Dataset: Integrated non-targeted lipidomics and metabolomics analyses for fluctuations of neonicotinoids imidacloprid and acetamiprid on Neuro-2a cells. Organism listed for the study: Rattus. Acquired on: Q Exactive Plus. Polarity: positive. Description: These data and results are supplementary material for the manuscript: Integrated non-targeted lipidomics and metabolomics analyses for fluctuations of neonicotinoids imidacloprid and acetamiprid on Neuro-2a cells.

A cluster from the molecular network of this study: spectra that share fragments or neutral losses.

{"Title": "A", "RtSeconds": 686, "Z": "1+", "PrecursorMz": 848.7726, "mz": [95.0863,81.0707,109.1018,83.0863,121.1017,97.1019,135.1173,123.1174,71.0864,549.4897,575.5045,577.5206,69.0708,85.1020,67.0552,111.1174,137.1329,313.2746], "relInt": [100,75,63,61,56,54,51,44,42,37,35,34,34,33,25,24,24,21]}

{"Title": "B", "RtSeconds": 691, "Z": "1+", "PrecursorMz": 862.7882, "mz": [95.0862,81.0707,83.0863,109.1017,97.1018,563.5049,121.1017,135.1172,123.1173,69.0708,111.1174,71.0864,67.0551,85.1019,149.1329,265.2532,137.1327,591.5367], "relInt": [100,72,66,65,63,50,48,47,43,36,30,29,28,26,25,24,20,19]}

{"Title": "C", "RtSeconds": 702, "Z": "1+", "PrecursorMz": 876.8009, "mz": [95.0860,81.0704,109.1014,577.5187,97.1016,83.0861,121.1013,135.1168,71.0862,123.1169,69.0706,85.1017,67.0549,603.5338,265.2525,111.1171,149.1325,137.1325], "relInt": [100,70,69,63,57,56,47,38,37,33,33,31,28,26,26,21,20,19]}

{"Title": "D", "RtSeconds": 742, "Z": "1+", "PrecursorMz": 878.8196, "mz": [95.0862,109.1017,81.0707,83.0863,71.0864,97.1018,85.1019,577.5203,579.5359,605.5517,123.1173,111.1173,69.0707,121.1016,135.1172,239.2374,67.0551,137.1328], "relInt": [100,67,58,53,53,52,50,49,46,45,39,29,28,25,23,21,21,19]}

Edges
A to D: +30.0470, +C2H6
A to C: +28.0283, +C2H4
A to B: +14.0156, +CH2

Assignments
A: Lipid: TG 50:2 (C53H98O6, [M+NH4]+). Only the total of carbons and double bonds is known.
D: Fragment formulas: 109.1017 C8H13+, 95.0862 C7H11+, 83.0863 C6H11+, 81.0707 C6H9+. [M+NH4]+ of TG 52:1, C55H104O6 (rule-based lipid annotation). Only the total of carbons and double bonds is known.
C: Main product ions: 577.5187 C37H69O4+, 109.1014 C8H13+, 95.0860 C7H11+, 81.0704 C6H9+. Lipid: TG 52:2 (C55H102O6, [M+NH4]+).
B: Level 3: TG 51:2 | C54H100O6 | [M+NH4]+. Sum composition; the individual chains are not resolved.
